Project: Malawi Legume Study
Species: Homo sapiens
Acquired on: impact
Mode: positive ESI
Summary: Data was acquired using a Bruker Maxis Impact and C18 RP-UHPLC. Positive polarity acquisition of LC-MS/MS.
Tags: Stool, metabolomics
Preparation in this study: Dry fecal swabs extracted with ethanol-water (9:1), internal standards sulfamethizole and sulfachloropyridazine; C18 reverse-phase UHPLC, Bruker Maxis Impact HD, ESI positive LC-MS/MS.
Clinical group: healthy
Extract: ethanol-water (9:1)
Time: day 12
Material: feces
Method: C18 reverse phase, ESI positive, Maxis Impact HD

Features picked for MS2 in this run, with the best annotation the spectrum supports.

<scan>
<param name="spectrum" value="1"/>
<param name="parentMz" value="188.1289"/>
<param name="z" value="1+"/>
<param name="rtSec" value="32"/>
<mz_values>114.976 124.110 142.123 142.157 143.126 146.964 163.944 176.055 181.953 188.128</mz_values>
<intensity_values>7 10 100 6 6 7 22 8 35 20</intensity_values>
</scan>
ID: Likely formula C9H17NO3 ([M+H]+, ion C9H18NO3+).
Chance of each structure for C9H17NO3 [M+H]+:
- 1-butyl-4-hydroxypyrrolidine-2-carboxylic acid, CCCCN1CC(O)CC1C(=O)O (0.13)
- none of these (0.87)
Assigned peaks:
- 142.123 C8H16NO+
- 188.128 C9H18NO3+ (precursor)

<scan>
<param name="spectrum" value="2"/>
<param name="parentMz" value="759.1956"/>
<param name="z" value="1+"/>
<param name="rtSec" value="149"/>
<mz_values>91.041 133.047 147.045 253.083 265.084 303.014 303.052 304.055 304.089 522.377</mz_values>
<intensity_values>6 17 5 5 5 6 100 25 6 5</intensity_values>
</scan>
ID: Likely formula C32H38O21 ([M+H]+, ion C32H39O21+). Likely class: Flavonoids.
Assigned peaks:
- 303.052 C15H11O7+

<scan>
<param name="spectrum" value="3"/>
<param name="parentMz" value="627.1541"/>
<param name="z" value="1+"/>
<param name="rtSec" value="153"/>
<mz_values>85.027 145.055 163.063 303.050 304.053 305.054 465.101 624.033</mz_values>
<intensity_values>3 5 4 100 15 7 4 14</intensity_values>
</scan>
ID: Composition C27H31O17+; not identified further. Likely class: Flavonoids.
Chance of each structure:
- Delphinidin 3,5-diglucoside, OCC1OC(Oc2cc3c(OC4OC(CO)C(O)C(O)C4O)cc(O)cc3[o+]c2-c2cc(O)c(O)c(O)c2)C(O)C(O)C1O as [M]+ (0.17)
- q-Gal-glu, O=c1c(OC2OC(CO)C(O)C(O)C2O)c(-c2ccc(O)c(O)c2)oc2cc(OC3OC(CO)C(O)C(O)C3O)cc(O)c12 as [M+H]+ (0.08)
- none of these (0.75)
Assigned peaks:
- 303.050 C15H11O7+
- 465.101 C21H21O12+

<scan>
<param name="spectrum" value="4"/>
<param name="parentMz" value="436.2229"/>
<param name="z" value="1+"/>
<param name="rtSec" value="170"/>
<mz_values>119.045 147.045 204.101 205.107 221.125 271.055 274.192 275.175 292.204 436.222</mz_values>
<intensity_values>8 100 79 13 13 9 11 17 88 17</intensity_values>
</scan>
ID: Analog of Dicoumaroyl Spermidine (O=C(C=Cc1ccc(O)cc1)NCCCCNCCCNC(=O)C=Cc1ccc(O)cc1); mass difference -2.0157, -H2. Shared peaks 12, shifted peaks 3. That gives C25H29N3O4 ([M+H]+). Treat the relationship as a lead only.
Assigned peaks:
- 119.045 C3H7N2O3+
- 147.045 C9H7O2+
- 204.101 C12H14NO2+
- 274.192 C16H24N3O+
- 275.175 C16H23N2O2+
- 436.222 C25H30N3O4+ (precursor)

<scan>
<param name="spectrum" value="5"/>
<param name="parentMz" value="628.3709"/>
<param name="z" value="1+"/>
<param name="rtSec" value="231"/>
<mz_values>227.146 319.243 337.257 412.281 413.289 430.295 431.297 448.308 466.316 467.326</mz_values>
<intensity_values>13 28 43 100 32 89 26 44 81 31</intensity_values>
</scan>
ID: Likely formula C32H53NO11 ([M+H]+, ion C32H54NO11+). Likely class: Steroids and steroid derivatives.
Chance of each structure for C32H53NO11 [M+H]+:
- CC(CCC(=O)NCC(=O)O)C1CCC2C3C(O)CC4CC(OC5OC(CO)C(O)C(O)C5O)CCC4(C)C3CC(O)C12C (in silico) (0.08)
- CC(CCC(=O)NCC(=O)O)C1CCC2C3C(O)CC4CC(O)CCC4(C)C3CC(OC3OC(CO)C(O)C(O)C3O)C12C (in silico) (0.05)
- CC(CCC(=O)NCC(=O)O)C1CCC2C3C(OC4OC(CO)C(O)C(O)C4O)CC4CC(O)CCC4(C)C3CC(O)C12C (in silico) (0.03)
- none of these (0.84)
Assigned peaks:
- 319.243 C24H31+
- 337.257 C17H37O6+
- 413.289 C23H41O6+
- 430.295 C26H40NO4+
- 448.308 C26H42NO5+
- 466.316 C26H44NO6+
